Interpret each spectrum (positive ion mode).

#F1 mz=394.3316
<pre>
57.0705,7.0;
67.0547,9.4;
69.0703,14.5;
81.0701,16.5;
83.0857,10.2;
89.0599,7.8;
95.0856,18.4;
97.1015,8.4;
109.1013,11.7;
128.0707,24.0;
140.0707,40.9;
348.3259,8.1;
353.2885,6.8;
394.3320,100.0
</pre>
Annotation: Ion formula C24H44NO3+; adduct and structure open. Observed at 5.9 min.
Assigned peaks: m/z 57.0705 C4H9+; m/z 67.0547 C5H7+; m/z 69.0703 C5H9+; m/z 81.0701 C6H9+; m/z 83.0857 C6H11+; m/z 95.0856 C7H11+; m/z 97.1015 C7H13+; m/z 109.1013 C8H13+; m/z 128.0707 C6H10NO2+; m/z 140.0707 C7H10NO2+; m/z 348.3259 C23H42NO+; m/z 394.3320 C24H44NO3+ precursor

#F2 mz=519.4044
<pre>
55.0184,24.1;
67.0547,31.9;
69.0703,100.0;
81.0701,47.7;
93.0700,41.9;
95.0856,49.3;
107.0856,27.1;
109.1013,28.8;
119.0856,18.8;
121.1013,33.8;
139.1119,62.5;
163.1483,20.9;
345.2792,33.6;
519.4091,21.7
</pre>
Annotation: Likely formula C32H54O5 ([M+H]+, ion C32H55O5+). Observed at 5.5 min.
Assigned peaks: m/z 55.0184 C3H3O+; m/z 67.0547 C5H7+; m/z 69.0703 C5H9+; m/z 81.0701 C6H9+; m/z 93.0700 C7H9+; m/z 95.0856 C7H11+; m/z 107.0856 C8H11+; m/z 109.1013 C8H13+; m/z 119.0856 C9H11+; m/z 139.1119 C9H15O+; m/z 163.1483 C12H19+; m/z 345.2792 C23H37O2+; m/z 519.4091 C32H55O5+ precursor

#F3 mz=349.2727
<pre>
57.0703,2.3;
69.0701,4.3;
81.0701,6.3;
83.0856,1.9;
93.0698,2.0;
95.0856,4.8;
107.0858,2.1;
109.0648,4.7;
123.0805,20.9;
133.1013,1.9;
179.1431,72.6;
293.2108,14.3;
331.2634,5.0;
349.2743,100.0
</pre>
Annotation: Best ion formula, uncertain: C22H37O3+. Observed at 6.2 min.
Assigned peaks: m/z 69.0701 C5H9+; m/z 81.0701 C6H9+; m/z 95.0856 C7H11+; m/z 109.0648 C7H9O+; m/z 123.0805 C8H11O+; m/z 179.1431 C12H19O+; m/z 293.2108 C18H29O3+; m/z 331.2634 C22H35O2+; m/z 349.2743 C22H37O3+ precursor

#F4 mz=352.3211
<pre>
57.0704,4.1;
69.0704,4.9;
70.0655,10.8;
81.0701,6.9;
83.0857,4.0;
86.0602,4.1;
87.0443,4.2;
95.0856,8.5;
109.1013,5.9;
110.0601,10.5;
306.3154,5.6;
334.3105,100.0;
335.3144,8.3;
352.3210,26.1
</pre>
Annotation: Ion formula C22H42NO2+; adduct and structure open. Observed at 5.8 min.
Assigned peaks: m/z 57.0704 C4H9+; m/z 69.0704 C5H9+; m/z 70.0655 C4H8N+; m/z 81.0701 C6H9+; m/z 86.0602 C4H8NO+; m/z 87.0443 C4H7O2+; m/z 95.0856 C7H11+; m/z 109.1013 C8H13+; m/z 110.0601 C6H8NO+; m/z 306.3154 C21H40N+; m/z 334.3105 C22H40NO+; m/z 352.3210 C22H42NO2+ precursor

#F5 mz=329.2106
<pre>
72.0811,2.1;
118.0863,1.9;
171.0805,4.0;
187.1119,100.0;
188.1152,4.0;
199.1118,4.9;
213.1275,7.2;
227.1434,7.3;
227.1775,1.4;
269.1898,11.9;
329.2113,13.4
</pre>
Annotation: Likely formula C21H28O3 ([M+H]+, ion C21H29O3+). Likely class: Prenol lipids. Observed at 5.5 min.
Ranked candidates for C21H28O3 [M+H]+: methyl 7-oxodehydroabietate, COC(=O)C1(C)CCCC2(C)c3ccc(C(C)C)cc3C(=O)CC12: 0.49; COC(=O)C1(C)CCCC2(C)c3cc(O)c(C(C)C)cc3C=CC12: 0.14; C=C(C)c1cc(O)cc2c1CCC1C(C)(C(=O)OC)CCCC21C: 0.06; none of these: 0.31
Assigned peaks: m/z 187.1119 C13H15O+; m/z 199.1118 C14H15O+; m/z 213.1275 C15H17O+; m/z 227.1434 C16H19O+; m/z 269.1898 C19H25O+; m/z 329.2113 C21H29O3+ precursor

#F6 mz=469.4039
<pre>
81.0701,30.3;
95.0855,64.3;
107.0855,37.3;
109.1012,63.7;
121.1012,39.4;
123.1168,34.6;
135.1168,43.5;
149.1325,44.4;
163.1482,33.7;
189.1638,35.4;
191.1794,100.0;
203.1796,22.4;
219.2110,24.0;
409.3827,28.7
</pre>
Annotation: Likely formula C32H52O2 ([M+H]+, ion C32H53O2+). Likely class: Prenol lipids. Observed at 6.2 min.
Assigned peaks: m/z 81.0701 C6H9+; m/z 95.0855 C7H11+; m/z 107.0855 C8H11+; m/z 109.1012 C8H13+; m/z 123.1168 C9H15+; m/z 135.1168 C10H15+; m/z 149.1325 C11H17+; m/z 163.1482 C12H19+; m/z 189.1638 C14H21+; m/z 191.1794 C14H23+; m/z 203.1796 C15H23+; m/z 219.2110 C16H27+; m/z 409.3827 C30H49+

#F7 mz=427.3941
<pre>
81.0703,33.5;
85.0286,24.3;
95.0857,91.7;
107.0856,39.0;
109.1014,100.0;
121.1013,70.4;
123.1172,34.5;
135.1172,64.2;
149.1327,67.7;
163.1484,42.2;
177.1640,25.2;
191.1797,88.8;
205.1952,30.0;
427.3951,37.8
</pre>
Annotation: Likely formula C30H50O ([M+H]+, ion C30H51O+). Likely class: Prenol lipids. Observed at 7.5 min.
Ranked candidates for C30H50O [M+H]+: Friedelin, CC1C(=O)CCC2C1(C)CCC1C2(C)CCC2(C)C3CC(C)(C)CCC3(C)CCC12C: 0.43; Germanicol, CC1(C)C=C2C3CCC4C5(C)CCC(O)C(C)(C)C5CCC4(C)C3(C)CCC2(C)CC1: 0.08; CC1C(=O)CCC2C1(C)CCC1(C)C3(C)CCC4(C)CCC(C)(C)CC4C3CCC21C: 0.05; CC1CC(C)(C)CC2C1CCC1(C)C3CCC4(C)C(C)C(=O)CCC4C3(C)CCC21C: 0.03; none of these: 0.41
Assigned peaks: m/z 81.0703 C6H9+; m/z 95.0857 C7H11+; m/z 107.0856 C8H11+; m/z 109.1014 C8H13+; m/z 123.1172 C9H15+; m/z 135.1172 C10H15+; m/z 149.1327 C11H17+; m/z 163.1484 C12H19+; m/z 177.1640 C13H21+; m/z 191.1797 C14H23+; m/z 205.1952 C15H25+; m/z 427.3951 C30H51O+ precursor

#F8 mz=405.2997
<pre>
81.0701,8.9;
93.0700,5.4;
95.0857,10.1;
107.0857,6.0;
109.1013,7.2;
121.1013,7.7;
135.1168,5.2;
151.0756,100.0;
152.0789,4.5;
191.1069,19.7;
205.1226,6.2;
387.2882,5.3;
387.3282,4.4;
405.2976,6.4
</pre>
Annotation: Ion formula C25H41O4+; adduct and structure open. Observed at 5.5 min.
Assigned peaks: m/z 81.0701 C6H9+; m/z 93.0700 C7H9+; m/z 95.0857 C7H11+; m/z 107.0857 C8H11+; m/z 109.1013 C8H13+; m/z 135.1168 C10H15+; m/z 151.0756 C9H11O2+; m/z 191.1069 C12H15O2+; m/z 205.1226 C13H17O2+; m/z 387.2882 C25H39O3+; m/z 405.2976 C25H41O4+ precursor

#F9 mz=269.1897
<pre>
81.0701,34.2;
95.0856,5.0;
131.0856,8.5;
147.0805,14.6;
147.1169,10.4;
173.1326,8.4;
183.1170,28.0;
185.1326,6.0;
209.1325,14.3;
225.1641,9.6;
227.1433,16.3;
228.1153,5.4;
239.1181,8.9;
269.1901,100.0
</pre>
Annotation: Ion formula C19H25O+; adduct and structure open. Observed at 5.5 min.
Assigned peaks: m/z 81.0701 C6H9+; m/z 95.0856 C7H11+; m/z 131.0856 C10H11+; m/z 147.0805 C10H11O+; m/z 147.1169 C11H15+; m/z 173.1326 C13H17+; m/z 183.1170 C14H15+; m/z 185.1326 C14H17+; m/z 209.1325 C16H17+; m/z 225.1641 C17H21+; m/z 227.1433 C16H19O+; m/z 269.1901 C19H25O+ precursor

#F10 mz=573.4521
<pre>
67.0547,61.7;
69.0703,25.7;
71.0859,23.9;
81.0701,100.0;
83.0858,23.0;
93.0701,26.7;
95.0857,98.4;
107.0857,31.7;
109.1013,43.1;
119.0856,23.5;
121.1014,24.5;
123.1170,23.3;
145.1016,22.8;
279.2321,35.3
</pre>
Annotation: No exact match. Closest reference: 4,5,9,9,13,20,20-heptamethyl-24-oxahexacyclo[17.3.2.0<1,18>.0<4,17>.0<5,14>.0< 8,13>]tetracos-10-yl acetate, CC(=O)OC1CCC2(C)C(CCC3(C)C2CCC2C4C5OCC4(CCC5(C)C)CCC23C)C1(C)C ([M+H]+ 485.3989), shifted by +88.0524 (+C4H8O2). Ion C36H61O5+, neutral C36H60O5. The formula is firmer than the structure. Observed at 5.8 min.
Assigned peaks: m/z 67.0547 C5H7+; m/z 69.0703 C5H9+; m/z 81.0701 C6H9+; m/z 83.0858 C6H11+; m/z 93.0701 C7H9+; m/z 95.0857 C7H11+; m/z 107.0857 C8H11+; m/z 109.1013 C8H13+; m/z 119.0856 C9H11+; m/z 123.1170 C9H15+; m/z 145.1016 C11H13+; m/z 279.2321 C18H31O2+

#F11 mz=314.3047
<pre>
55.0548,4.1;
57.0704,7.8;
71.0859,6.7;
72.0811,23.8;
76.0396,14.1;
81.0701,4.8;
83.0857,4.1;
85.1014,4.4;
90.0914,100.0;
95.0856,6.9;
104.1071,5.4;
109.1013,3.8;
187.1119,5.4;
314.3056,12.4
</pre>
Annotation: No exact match. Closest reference: Pentadecanoyl Ethanolamide, CCCCCCCCCCCCCCC(=O)NCCO ([M+H]+ 286.2741), shifted by +28.0313 (+C2H4). So [M+H]+ of C19H39NO2. The scaffold is a hypothesis. Observed at 5.5 min.
Assigned peaks: m/z 55.0548 C4H7+; m/z 57.0704 C4H9+; m/z 71.0859 C5H11+; m/z 81.0701 C6H9+; m/z 83.0857 C6H11+; m/z 85.1014 C6H13+; m/z 90.0914 C4H12NO+; m/z 95.0856 C7H11+; m/z 109.1013 C8H13+; m/z 314.3056 C19H40NO2+ precursor

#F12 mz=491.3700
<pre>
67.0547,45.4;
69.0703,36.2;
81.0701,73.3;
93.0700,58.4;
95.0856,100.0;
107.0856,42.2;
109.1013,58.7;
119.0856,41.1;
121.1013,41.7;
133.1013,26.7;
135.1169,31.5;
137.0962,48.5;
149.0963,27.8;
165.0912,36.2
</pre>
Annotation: Ion formula C30H51O5+; adduct and structure open. Observed at 5.5 min.
Assigned peaks: m/z 67.0547 C5H7+; m/z 69.0703 C5H9+; m/z 81.0701 C6H9+; m/z 93.0700 C7H9+; m/z 95.0856 C7H11+; m/z 107.0856 C8H11+; m/z 109.1013 C8H13+; m/z 119.0856 C9H11+; m/z 133.1013 C10H13+; m/z 135.1169 C10H15+; m/z 137.0962 C9H13O+; m/z 149.0963 C10H13O+; m/z 165.0912 C10H13O2+

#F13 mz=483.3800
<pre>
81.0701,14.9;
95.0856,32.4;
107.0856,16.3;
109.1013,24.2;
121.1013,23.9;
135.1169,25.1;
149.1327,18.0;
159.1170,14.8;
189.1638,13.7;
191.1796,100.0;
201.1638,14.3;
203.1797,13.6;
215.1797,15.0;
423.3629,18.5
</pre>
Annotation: Likely formula C32H50O3 ([M+H]+, ion C32H51O3+). Likely class: Prenol lipids. Observed at 5.8 min.
Assigned peaks: m/z 81.0701 C6H9+; m/z 95.0856 C7H11+; m/z 107.0856 C8H11+; m/z 109.1013 C8H13+; m/z 135.1169 C10H15+; m/z 149.1327 C11H17+; m/z 159.1170 C12H15+; m/z 189.1638 C14H21+; m/z 191.1796 C14H23+; m/z 201.1638 C15H21+; m/z 203.1797 C15H23+; m/z 215.1797 C16H23+; m/z 423.3629 C30H47O+

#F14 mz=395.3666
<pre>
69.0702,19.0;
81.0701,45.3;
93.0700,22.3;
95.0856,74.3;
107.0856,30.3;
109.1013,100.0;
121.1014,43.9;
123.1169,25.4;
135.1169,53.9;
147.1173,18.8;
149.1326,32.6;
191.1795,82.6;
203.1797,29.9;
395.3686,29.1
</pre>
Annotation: Ion formula C29H47+; adduct and structure open. Likely class: Steroids and steroid derivatives. Observed at 7.1 min.
Assigned peaks: m/z 69.0702 C5H9+; m/z 81.0701 C6H9+; m/z 93.0700 C7H9+; m/z 95.0856 C7H11+; m/z 107.0856 C8H11+; m/z 109.1013 C8H13+; m/z 123.1169 C9H15+; m/z 135.1169 C10H15+; m/z 147.1173 C11H15+; m/z 149.1326 C11H17+; m/z 191.1795 C14H23+; m/z 203.1797 C15H23+; m/z 395.3686 C29H47+ precursor

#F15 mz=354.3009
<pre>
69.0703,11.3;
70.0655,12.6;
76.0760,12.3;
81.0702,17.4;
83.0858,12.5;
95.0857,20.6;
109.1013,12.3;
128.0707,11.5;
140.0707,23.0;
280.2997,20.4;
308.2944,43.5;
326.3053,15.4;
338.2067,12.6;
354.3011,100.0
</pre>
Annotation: Ion formula C21H40NO3+; adduct and structure open. Observed at 5.8 min.
Assigned peaks: m/z 69.0703 C5H9+; m/z 70.0655 C4H8N+; m/z 76.0760 C3H10NO+; m/z 81.0702 C6H9+; m/z 83.0858 C6H11+; m/z 95.0857 C7H11+; m/z 109.1013 C8H13+; m/z 128.0707 C6H10NO2+; m/z 140.0707 C7H10NO2+; m/z 280.2997 C19H38N+; m/z 308.2944 C20H38NO+; m/z 326.3053 C20H40NO2+; m/z 354.3011 C21H40NO3+ precursor

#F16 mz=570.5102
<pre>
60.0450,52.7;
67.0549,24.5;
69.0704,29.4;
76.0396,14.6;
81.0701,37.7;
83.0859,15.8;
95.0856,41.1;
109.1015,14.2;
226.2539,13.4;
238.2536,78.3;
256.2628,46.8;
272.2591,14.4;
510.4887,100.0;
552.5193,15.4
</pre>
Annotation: Likely formula C34H67NO5 ([M+H]+, ion C34H68NO5+). Observed at 7.3 min.
Assigned peaks: m/z 60.0450 C2H6NO+; m/z 67.0549 C5H7+; m/z 69.0704 C5H9+; m/z 76.0396 C2H6NO2+; m/z 81.0701 C6H9+; m/z 83.0859 C6H11+; m/z 95.0856 C7H11+; m/z 109.1015 C8H13+; m/z 226.2539 C15H32N+; m/z 238.2536 C16H32N+; m/z 256.2628 C16H34NO+; m/z 272.2591 C16H34NO2+; m/z 510.4887 C32H64NO3+

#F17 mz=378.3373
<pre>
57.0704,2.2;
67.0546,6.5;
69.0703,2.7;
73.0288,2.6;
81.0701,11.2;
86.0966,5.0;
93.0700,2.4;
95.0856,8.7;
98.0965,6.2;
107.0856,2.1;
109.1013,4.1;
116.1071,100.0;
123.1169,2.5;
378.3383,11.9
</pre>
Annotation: Level 3: related to NAE 18:2, with +C4H6 (+54.0470 Da). So [M+H]+ of C24H43NO2. Observed at 5.8 min.
Assigned peaks: m/z 57.0704 C4H9+; m/z 67.0546 C5H7+; m/z 69.0703 C5H9+; m/z 81.0701 C6H9+; m/z 93.0700 C7H9+; m/z 95.0856 C7H11+; m/z 107.0856 C8H11+; m/z 109.1013 C8H13+; m/z 116.1071 C6H14NO+; m/z 123.1169 C9H15+; m/z 378.3383 C24H44NO2+ precursor

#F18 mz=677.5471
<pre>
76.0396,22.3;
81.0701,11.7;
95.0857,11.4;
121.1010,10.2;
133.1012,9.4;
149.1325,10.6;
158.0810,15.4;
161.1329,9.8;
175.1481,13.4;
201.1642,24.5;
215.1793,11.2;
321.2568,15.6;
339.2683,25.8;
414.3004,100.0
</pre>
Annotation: Likely formula C40H69NO6 ([M+NH4]+, ion C40H73N2O6+). Likely class: Steroids and steroid derivatives. Observed at 6.3 min.
Ranked candidates for C40H69NO6 [M+NH4]+: CCCCCCCCCCCCCC(=O)OC1CCC2(C)C(C1)CC(O)C1C2CCC2(C)C(C(C)CCC(=O)NCC(=O)O)CCC12 (in silico): 0.09; CCCCCCCCCCCCCC(=O)OC1CCC2(C)C(CCC3C2CC(O)C2(C)C(C(C)CCC(=O)NCC(=O)O)CCC32)C1: 0.09; CCCCCCCCCCCCCC(=O)OC1CC2CC(O)CCC2(C)C2CCC3(C)C(C(C)CCC(=O)NCC(=O)O)CCC3C12 (in silico): 0.03; none of these: 0.79
Assigned peaks: m/z 76.0396 C2H6NO2+; m/z 81.0701 C6H9+; m/z 95.0857 C7H11+; m/z 133.1012 C10H13+; m/z 149.1325 C11H17+; m/z 158.0810 C7H12NO3+; m/z 161.1329 C12H17+; m/z 175.1481 C13H19+; m/z 201.1642 C15H21+; m/z 215.1793 C16H23+; m/z 321.2568 C24H33+; m/z 339.2683 C24H35O+

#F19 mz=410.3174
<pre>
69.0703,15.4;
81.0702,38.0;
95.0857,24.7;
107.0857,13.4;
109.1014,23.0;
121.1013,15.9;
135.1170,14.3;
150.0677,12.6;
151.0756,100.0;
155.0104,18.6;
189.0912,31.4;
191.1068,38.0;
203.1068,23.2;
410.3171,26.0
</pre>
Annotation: Formula only (level 4): ion C28H42O2+; adduct uncertain. Observed at 6.1 min.
Assigned peaks: m/z 69.0703 C5H9+; m/z 81.0702 C6H9+; m/z 95.0857 C7H11+; m/z 107.0857 C8H11+; m/z 109.1014 C8H13+; m/z 135.1170 C10H15+; m/z 150.0677 C9H10O2+•; m/z 151.0756 C9H11O2+; m/z 189.0912 C12H13O2+; m/z 191.1068 C12H15O2+; m/z 203.1068 C13H15O2+; m/z 410.3171 C28H42O2+ precursor

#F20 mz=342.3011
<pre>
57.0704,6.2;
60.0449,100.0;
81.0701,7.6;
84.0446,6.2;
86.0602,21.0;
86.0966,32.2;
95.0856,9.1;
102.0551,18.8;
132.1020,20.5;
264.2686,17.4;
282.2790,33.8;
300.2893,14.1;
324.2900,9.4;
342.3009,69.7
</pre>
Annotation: Level 3: related to Cer 20:0;O3, with -H2O (-18.0106 Da). That gives C20H40NO3+. Most simply water lost: an anhydro form, or an in-source dehydration ion of the same compound, position undetermined. The scaffold is a hypothesis. Observed at 5.5 min.
Assigned peaks: m/z 57.0704 C4H9+; m/z 60.0449 C2H6NO+; m/z 81.0701 C6H9+; m/z 84.0446 C4H6NO+; m/z 86.0602 C4H8NO+; m/z 95.0856 C7H11+; m/z 102.0551 C4H8NO2+; m/z 264.2686 C18H34N+; m/z 282.2790 C18H36NO+; m/z 300.2893 C18H38NO2+; m/z 324.2900 C20H38NO2+; m/z 342.3009 C20H40NO3+ precursor

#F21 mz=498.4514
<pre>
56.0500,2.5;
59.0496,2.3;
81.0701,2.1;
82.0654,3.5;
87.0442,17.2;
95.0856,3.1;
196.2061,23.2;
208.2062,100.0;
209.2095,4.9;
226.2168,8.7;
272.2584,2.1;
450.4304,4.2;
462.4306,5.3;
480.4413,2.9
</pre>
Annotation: Ion formula C30H60NO4+; adduct and structure open. Observed at 6.2 min.
Assigned peaks: m/z 87.0442 C4H7O2+; m/z 196.2061 C13H26N+; m/z 208.2062 C14H26N+; m/z 226.2168 C14H28NO+; m/z 450.4304 C29H56NO2+; m/z 462.4306 C30H56NO2+

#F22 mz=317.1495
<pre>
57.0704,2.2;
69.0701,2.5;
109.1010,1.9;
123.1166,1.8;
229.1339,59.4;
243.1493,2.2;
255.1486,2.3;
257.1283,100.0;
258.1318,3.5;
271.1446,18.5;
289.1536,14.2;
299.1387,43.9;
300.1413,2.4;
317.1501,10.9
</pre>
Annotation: Likely formula C17H20N2O4 ([M+H]+, ion C17H21N2O4+). Likely class: Tetrapyrroles and derivatives. Observed at 6.1 min.
Ranked candidates for C17H20N2O4 [M+H]+: CCC1=C(C)C(=O)NC1=Cc1[nH]c(C=O)c(CCC(=O)O)c1C (in silico): 0.11; CCC1=C(C)C(=Cc2[nH]c(C=O)c(CCC(=O)O)c2C)NC1=O (in silico): 0.05; none of these: 0.84
Assigned peaks: m/z 229.1339 C14H17N2O+; m/z 257.1283 C15H17N2O2+; m/z 271.1446 C16H19N2O2+; m/z 289.1536 C16H21N2O3+; m/z 299.1387 C17H19N2O3+; m/z 317.1501 C17H21N2O4+ precursor

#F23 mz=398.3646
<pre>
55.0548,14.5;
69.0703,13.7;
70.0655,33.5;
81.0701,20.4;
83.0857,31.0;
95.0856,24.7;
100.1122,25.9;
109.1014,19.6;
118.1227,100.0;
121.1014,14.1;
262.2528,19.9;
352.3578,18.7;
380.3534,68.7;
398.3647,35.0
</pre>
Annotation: Best ion formula, uncertain: C24H48NO3+. Observed at 5.5 min.
Assigned peaks: m/z 55.0548 C4H7+; m/z 69.0703 C5H9+; m/z 70.0655 C4H8N+; m/z 81.0701 C6H9+; m/z 83.0857 C6H11+; m/z 95.0856 C7H11+; m/z 100.1122 C6H14N+; m/z 109.1014 C8H13+; m/z 118.1227 C6H16NO+; m/z 352.3578 C23H46NO+; m/z 380.3534 C24H46NO2+; m/z 398.3647 C24H48NO3+ precursor

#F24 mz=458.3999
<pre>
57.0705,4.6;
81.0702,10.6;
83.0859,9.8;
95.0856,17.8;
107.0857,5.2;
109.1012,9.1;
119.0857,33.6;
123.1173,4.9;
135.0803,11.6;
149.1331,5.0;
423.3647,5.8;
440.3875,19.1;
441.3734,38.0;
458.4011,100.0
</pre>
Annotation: Ion formula C30H52NO2+; adduct and structure open. Observed at 7.1 min.
Assigned peaks: m/z 57.0705 C4H9+; m/z 81.0702 C6H9+; m/z 83.0859 C6H11+; m/z 95.0856 C7H11+; m/z 107.0857 C8H11+; m/z 109.1012 C8H13+; m/z 119.0857 C9H11+; m/z 123.1173 C9H15+; m/z 135.0803 C9H11O+; m/z 149.1331 C11H17+; m/z 423.3647 C30H47O+; m/z 440.3875 C30H50NO+; m/z 441.3734 C30H49O2+; m/z 458.4011 C30H52NO2+ precursor

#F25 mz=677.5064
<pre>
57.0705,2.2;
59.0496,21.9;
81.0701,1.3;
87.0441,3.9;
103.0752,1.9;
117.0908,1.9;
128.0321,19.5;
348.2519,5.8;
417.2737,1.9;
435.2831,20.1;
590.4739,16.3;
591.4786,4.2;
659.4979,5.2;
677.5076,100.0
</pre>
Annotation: Likely formula C37H70N2O7 ([M+Na]+, ion C37H70N2NaO7+). Likely class: Carboxylic acids and derivatives. Observed at 6.9 min.
Ranked candidates for C37H70N2O7 [M+Na]+: CC(C)CCCCCCCCCCCC(=O)OC(CCCCCCCCCCCC(C)C)CC(=O)NCC(=O)NC(CO)C(=O)O: 0.44; NAGlySer 15:0/17:0, CCCCCCCCCCCCCCC(=O)OC(CCCCCCCC)CCCCCCCC(=O)NCC(=O)NC(CO)C(=O)O: 0.16; CCCC(C)CCCCCCCCCC(CC(=O)NCC(=O)NC(CO)C(=O)O)OC(=O)CCCCCCCCCCCC(C)C: 0.05; none of these: 0.35
Assigned peaks: m/z 57.0705 C4H9+; m/z 59.0496 C3H7O+; m/z 81.0701 C6H9+; m/z 87.0441 C4H7O2+; m/z 103.0752 C5H11O2+; m/z 117.0908 C6H13O2+; m/z 128.0321 C3H7NNaO3+; m/z 417.2737 C22H38N2NaO4+; m/z 435.2831 C22H40N2NaO5+; m/z 590.4739 C34H65NNaO5+; m/z 659.4979 C37H68N2NaO6+; m/z 677.5076 C37H70N2NaO7+ precursor

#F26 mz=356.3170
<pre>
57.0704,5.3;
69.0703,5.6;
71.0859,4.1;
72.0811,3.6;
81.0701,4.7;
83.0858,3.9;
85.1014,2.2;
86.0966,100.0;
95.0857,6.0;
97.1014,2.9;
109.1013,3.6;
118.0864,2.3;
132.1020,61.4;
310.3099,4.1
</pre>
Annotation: C21H41NO3, [M+H]+, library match (level 2). SMILES CCCCCCCCCCCCCCC(=O)NC(CC(C)C)C(=O)O Chain, branch and double-bond positions are not determined. Observed at 5.6 min.
Assigned peaks: m/z 57.0704 C4H9+; m/z 69.0703 C5H9+; m/z 71.0859 C5H11+; m/z 72.0811 C4H10N+; m/z 81.0701 C6H9+; m/z 83.0858 C6H11+; m/z 85.1014 C6H13+; m/z 86.0966 C5H12N+; m/z 95.0857 C7H11+; m/z 97.1014 C7H13+; m/z 109.1013 C8H13+; m/z 118.0864 C5H12NO2+; m/z 132.1020 C6H14NO2+; m/z 310.3099 C20H40NO+

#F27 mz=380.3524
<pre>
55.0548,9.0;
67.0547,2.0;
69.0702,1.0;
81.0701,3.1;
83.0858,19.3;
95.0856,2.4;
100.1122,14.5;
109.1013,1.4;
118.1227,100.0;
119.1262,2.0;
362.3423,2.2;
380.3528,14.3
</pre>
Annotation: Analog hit: NAE 18:2 | [M+H]+ | delta +56.0626 | +C4H8. Likely C24H45NO2, observed as [M+H]+. Likely change: C4H8 more (longer chain). The link is tentative. Observed at 5.7 min.
Assigned peaks: m/z 55.0548 C4H7+; m/z 67.0547 C5H7+; m/z 69.0702 C5H9+; m/z 81.0701 C6H9+; m/z 83.0858 C6H11+; m/z 95.0856 C7H11+; m/z 109.1013 C8H13+; m/z 118.1227 C6H16NO+; m/z 362.3423 C24H44NO+; m/z 380.3528 C24H46NO2+ precursor

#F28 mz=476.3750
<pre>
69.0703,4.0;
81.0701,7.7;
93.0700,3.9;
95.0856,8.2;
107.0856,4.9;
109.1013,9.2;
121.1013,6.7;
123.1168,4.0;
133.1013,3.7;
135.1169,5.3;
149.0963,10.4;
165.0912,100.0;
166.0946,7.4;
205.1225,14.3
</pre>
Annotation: Likely formula C29H46O4 ([M+NH4]+, ion C29H50NO4+). Likely class: Prenol lipids. Observed at 5.5 min.
Assigned peaks: m/z 81.0701 C6H9+; m/z 95.0856 C7H11+; m/z 107.0856 C8H11+; m/z 109.1013 C8H13+; m/z 123.1168 C9H15+; m/z 135.1169 C10H15+; m/z 149.0963 C10H13O+; m/z 165.0912 C10H13O2+; m/z 205.1225 C13H17O2+

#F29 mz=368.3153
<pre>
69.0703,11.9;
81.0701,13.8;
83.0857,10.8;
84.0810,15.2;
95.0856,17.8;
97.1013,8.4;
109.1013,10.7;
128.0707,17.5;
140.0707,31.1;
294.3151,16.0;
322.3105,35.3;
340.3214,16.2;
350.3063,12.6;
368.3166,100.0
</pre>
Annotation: Ion formula C22H42NO3+; adduct and structure open. Observed at 5.8 min.
Assigned peaks: m/z 69.0703 C5H9+; m/z 81.0701 C6H9+; m/z 83.0857 C6H11+; m/z 84.0810 C5H10N+; m/z 95.0856 C7H11+; m/z 97.1013 C7H13+; m/z 109.1013 C8H13+; m/z 128.0707 C6H10NO2+; m/z 140.0707 C7H10NO2+; m/z 294.3151 C20H40N+; m/z 322.3105 C21H40NO+; m/z 340.3214 C21H42NO2+; m/z 350.3063 C22H40NO2+; m/z 368.3166 C22H42NO3+ precursor

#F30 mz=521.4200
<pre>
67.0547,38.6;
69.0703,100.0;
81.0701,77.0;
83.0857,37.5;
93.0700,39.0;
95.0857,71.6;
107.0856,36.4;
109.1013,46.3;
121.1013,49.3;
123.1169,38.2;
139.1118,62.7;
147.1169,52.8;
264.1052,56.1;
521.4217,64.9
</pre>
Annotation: Ion formula C32H57O5+; adduct and structure open. Observed at 5.6 min.
Assigned peaks: m/z 67.0547 C5H7+; m/z 69.0703 C5H9+; m/z 81.0701 C6H9+; m/z 83.0857 C6H11+; m/z 93.0700 C7H9+; m/z 95.0857 C7H11+; m/z 107.0856 C8H11+; m/z 109.1013 C8H13+; m/z 123.1169 C9H15+; m/z 139.1118 C9H15O+; m/z 147.1169 C11H15+; m/z 521.4217 C32H57O5+ precursor

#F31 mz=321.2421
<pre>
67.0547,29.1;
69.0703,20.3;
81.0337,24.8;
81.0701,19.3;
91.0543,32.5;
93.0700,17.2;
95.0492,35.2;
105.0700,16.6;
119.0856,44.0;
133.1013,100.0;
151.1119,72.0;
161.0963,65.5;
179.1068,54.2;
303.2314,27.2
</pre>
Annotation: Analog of FA 18:3;O; mass difference +26.0157, +C2H2. So [M+H]+ of C20H32O3. The formula is firmer than the structure. Observed at 5.4 min.
Assigned peaks: m/z 67.0547 C5H7+; m/z 69.0703 C5H9+; m/z 81.0337 C5H5O+; m/z 81.0701 C6H9+; m/z 91.0543 C7H7+; m/z 93.0700 C7H9+; m/z 95.0492 C6H7O+; m/z 105.0700 C8H9+; m/z 119.0856 C9H11+; m/z 133.1013 C10H13+; m/z 151.1119 C10H15O+; m/z 161.0963 C11H13O+; m/z 303.2314 C20H31O2+

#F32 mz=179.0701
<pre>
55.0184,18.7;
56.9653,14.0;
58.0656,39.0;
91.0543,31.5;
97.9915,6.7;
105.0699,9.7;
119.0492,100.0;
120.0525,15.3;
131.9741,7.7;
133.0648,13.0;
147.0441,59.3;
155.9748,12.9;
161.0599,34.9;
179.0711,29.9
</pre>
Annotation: Ion formula C10H11O3+; adduct and structure open. Observed at 8.1 min.
Assigned peaks: m/z 55.0184 C3H3O+; m/z 91.0543 C7H7+; m/z 105.0699 C8H9+; m/z 119.0492 C8H7O+; m/z 133.0648 C9H9O+; m/z 147.0441 C9H7O2+; m/z 161.0599 C10H9O2+; m/z 179.0711 C10H11O3+ precursor

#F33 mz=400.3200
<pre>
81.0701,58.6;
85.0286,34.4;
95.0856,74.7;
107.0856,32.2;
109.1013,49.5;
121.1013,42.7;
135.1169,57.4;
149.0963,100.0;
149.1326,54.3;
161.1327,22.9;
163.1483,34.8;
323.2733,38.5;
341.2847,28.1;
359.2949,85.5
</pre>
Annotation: Best ion formula, uncertain: C26H42NO2+. Observed at 5.4 min.
Assigned peaks: m/z 81.0701 C6H9+; m/z 85.0286 C4H5O2+; m/z 95.0856 C7H11+; m/z 107.0856 C8H11+; m/z 109.1013 C8H13+; m/z 135.1169 C10H15+; m/z 149.0963 C10H13O+; m/z 149.1326 C11H17+; m/z 161.1327 C12H17+; m/z 163.1483 C12H19+; m/z 323.2733 C24H35+; m/z 341.2847 C24H37O+; m/z 359.2949 C24H39O2+

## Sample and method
Species: Homo sapiens
MS platform: Q Exactive
Preparation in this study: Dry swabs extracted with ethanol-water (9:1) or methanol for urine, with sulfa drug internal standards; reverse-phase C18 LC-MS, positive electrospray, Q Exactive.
Clinical group: healthy
Extract: ethanol-water (9:1)
Method: C18 positive ESI, Q Exactive
Material: feces
Project: Amerindians UrbanizationGradient
